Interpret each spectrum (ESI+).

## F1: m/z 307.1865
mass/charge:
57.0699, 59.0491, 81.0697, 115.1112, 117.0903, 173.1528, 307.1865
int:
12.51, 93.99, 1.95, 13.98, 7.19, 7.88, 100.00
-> Composition C16H28NaO4+; not identified further. Another ion of the same compound would help confirm this. Estimated probability 0.98. RT = 8.6 min

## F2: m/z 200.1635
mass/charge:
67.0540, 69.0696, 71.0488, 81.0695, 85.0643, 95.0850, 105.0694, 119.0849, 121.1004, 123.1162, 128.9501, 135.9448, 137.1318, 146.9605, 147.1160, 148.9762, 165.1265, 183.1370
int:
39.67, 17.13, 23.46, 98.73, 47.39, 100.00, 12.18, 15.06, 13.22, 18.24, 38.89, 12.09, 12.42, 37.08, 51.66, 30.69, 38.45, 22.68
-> Composition C11H22NO2+; not identified further. Estimated probability 0.96. RT = 6.2 min

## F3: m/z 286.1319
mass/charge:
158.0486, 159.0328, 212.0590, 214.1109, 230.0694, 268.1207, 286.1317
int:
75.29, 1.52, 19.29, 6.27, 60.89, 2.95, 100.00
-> C11H20N5O2S+; most likely C11H19N5O2S as [M+H]+. No structure assigned. Estimated probability 0.95. RT = 6.2 min.
Structure candidates for C11H19N5O2S [M+H]+, most likely first: 0.06 CSc1nc(NCCC(=O)O)nc(NC(C)(C)C)n1 (in silico); 0.06 CNc1nc(NC(C)(C)C)nc(SCCC(=O)O)n1; 0.88 none of these

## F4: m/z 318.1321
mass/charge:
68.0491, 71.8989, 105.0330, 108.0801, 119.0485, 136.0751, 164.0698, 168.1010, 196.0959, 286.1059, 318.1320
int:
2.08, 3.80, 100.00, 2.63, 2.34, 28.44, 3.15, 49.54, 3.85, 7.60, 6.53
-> C17H20NO5+; most likely C17H19NO5 as [M+H]+. No structure assigned. Estimated probability 0.98. RT = 6.8 min.
Structure candidates for C17H19NO5 [M+H]+, most likely first: 0.25 COC(=O)C1C(OC(=O)c2ccccc2)CC2CCC1N2C=O; 0.75 none of these

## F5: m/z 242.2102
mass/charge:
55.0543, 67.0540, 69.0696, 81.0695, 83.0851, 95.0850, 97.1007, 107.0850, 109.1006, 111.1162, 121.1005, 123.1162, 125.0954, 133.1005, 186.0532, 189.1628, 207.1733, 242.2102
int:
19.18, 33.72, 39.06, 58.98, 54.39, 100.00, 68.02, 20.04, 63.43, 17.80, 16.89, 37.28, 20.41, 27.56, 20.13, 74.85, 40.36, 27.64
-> Composition C14H28NO2+; not identified further. Estimated probability 1.00. RT = 8.5 min

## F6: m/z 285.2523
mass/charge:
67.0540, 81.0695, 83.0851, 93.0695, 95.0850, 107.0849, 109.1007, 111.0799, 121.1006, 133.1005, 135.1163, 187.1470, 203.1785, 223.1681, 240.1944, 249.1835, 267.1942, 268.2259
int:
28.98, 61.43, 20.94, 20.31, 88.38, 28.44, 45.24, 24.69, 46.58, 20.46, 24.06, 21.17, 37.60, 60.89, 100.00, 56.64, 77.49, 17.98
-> Composition C16H33N2O2+; not identified further. Another ion of the same compound would help confirm this. Estimated probability 0.93. RT = 8.0 min

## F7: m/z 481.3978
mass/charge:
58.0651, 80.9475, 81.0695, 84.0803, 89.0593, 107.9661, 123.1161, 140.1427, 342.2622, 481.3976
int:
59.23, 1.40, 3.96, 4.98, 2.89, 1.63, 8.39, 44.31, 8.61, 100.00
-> Putatively Bis(2,2,6,6-tetramethyl-4-piperidyl)sebacate (C28H52N2O4, [M+H]+): CC1(C)CC(OC(=O)CCCCCCCCC(=O)OC2CC(C)(C)NC(C)(C)C2)CC(C)(C)N1. RT = 5.8 min

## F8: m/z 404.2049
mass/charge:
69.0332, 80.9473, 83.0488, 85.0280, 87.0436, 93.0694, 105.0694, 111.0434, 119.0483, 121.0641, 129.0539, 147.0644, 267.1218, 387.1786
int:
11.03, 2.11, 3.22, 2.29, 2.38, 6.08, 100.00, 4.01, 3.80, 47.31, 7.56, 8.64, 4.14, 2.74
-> C22H30NO6+; most likely C22H26O6 as [M+NH4]+. No structure assigned. Estimated probability 0.98. RT = 8.3 min.
Structure candidates for C22H26O6 [M+NH4]+, most likely first: 0.47 Cc1ccc(C2OC3COC(c4ccc(C)cc4)OC3C(C(O)CO)O2)cc1; 0.09 Cc1ccc(C2OCC(C(O)C(O)C3COC(c4ccc(C)cc4)O3)O2)cc1; 0.04 Cc1ccccc1C1OC2COC(c3ccccc3C)OC2C(C(O)CO)O1; 0.03 Cc1ccc(C2OCC(C3OC(c4ccc(C)cc4)OC3C(O)CO)O2)cc1; 0.37 none of these

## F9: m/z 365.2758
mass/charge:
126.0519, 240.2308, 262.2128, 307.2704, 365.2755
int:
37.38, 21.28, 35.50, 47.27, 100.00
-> Lauramidopropyl betaine, CCCCCCCCCCCC(=O)NCCC[N+](C)(C)CC(=O)[O-] or a close isomer (C19H38N2O3, [M+Na]+). Estimated probability 0.94. RT = 8.4 min.
Structure candidates for C19H38N2O3 [M+Na]+, most likely first: 0.94 Lauramidopropyl betaine, CCCCCCCCCCCC(=O)NCCC[N+](C)(C)CC(=O)[O-]; 0.06 none of these

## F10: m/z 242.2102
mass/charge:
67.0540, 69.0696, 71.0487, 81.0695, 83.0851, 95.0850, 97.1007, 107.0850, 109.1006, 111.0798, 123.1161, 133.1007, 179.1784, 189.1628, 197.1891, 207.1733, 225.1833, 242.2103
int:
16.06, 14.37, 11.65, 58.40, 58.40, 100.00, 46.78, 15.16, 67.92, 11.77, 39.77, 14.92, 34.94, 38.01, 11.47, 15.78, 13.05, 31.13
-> Composition C14H28NO2+; not identified further. Estimated probability 1.00. RT = 8.0 min

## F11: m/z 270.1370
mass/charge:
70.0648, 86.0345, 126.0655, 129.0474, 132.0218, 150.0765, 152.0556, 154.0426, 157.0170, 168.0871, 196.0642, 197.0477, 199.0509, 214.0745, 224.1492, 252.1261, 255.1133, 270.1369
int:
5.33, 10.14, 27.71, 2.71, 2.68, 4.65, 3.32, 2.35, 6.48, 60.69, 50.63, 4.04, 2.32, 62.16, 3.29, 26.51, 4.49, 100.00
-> C11H20N5OS+; most likely C11H19N5OS as [M+H]+. No structure assigned. Estimated probability 0.99. RT = 6.7 min.
Structure candidates for C11H19N5OS [M+H]+, most likely first: 0.49 CS(=O)c1nc(NC2CC2)nc(NC(C)(C)C)n1; 0.51 none of these

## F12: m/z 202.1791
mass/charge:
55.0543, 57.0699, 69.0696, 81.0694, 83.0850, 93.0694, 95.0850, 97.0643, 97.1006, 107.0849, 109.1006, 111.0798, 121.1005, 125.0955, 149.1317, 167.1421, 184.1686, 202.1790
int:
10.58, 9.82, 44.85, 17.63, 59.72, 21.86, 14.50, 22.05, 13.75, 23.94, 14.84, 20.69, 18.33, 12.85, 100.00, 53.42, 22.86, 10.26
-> Composition C11H24NO2+; not identified further. Estimated probability 1.00. RT = 5.5 min

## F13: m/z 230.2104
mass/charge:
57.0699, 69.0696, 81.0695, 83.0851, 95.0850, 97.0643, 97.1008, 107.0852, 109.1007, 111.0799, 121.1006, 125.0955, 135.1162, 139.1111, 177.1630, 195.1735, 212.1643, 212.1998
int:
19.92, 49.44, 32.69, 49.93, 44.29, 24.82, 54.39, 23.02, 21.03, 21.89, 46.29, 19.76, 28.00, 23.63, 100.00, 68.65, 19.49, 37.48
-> Composition C13H28NO2+; not identified further. Class: Fatty Acyls. Estimated probability 0.99. RT = 7.1 min

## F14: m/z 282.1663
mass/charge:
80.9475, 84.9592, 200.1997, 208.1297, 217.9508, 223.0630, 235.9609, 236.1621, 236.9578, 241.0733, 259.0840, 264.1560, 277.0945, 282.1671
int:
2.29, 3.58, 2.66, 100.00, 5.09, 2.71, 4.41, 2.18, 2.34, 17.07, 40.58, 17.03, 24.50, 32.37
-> Composition C13H25NNaO4+; not identified further. Another ion of the same compound would help confirm this. Estimated probability 0.93. RT = 5.7 min

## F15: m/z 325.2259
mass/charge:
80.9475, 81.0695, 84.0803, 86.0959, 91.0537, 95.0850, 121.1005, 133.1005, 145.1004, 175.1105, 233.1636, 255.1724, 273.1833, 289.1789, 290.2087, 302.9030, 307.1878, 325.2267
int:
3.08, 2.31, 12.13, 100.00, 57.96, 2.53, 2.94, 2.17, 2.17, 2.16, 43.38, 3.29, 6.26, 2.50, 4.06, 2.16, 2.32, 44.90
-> [M]+ of Denatonium (C21H29N2O); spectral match. CC[N+](CC)(CC(=O)Nc1c(C)cccc1C)Cc1ccccc1. RT = 6.5 min

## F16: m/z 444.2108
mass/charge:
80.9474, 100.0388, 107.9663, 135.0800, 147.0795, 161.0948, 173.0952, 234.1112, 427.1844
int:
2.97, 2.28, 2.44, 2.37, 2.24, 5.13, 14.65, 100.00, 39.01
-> Composition C23H30N3O6+; not identified further. Estimated probability 1.00. RT = 7.4 min

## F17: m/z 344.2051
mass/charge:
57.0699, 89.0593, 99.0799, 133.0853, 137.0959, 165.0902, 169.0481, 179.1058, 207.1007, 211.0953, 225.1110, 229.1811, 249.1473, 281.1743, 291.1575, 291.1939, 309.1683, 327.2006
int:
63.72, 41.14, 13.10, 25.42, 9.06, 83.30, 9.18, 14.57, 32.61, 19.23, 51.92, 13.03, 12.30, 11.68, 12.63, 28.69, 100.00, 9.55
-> C17H30NO6+; most likely C17H26O6 as [M+NH4]+. No structure assigned. Estimated probability 0.97. RT = 7.1 min

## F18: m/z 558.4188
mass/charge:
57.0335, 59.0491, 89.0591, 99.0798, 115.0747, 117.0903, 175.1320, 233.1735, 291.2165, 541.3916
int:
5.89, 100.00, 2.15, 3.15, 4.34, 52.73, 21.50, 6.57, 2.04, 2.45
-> [M+NH4]+ of C27H56O10: PPG (9), CC(O)COC(C)COC(C)COC(C)COC(C)COC(C)COC(C)COC(C)COC(C)CO. Estimated probability 0.97. RT = 8.1 min.
Structure candidates for C27H56O10 [M+NH4]+, most likely first: 0.97 PPG (9), CC(O)COC(C)COC(C)COC(C)COC(C)COC(C)COC(C)COC(C)COC(C)CO; 0.03 none of these

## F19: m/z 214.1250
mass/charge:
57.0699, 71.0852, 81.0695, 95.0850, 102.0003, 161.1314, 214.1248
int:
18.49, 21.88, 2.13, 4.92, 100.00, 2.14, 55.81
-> Composition C11H20NOS+; not identified further. Estimated probability 1.00. RT = 8.8 min

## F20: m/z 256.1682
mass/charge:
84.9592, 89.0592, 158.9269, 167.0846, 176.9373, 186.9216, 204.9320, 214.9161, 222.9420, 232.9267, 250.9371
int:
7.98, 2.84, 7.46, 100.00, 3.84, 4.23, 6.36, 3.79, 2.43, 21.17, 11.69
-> Composition C17H22NO+; not identified further. Class: Benzene and substituted derivatives. Estimated probability 0.93. RT = 6.2 min

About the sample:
Method: laboratory 30
Run type: blank
Study: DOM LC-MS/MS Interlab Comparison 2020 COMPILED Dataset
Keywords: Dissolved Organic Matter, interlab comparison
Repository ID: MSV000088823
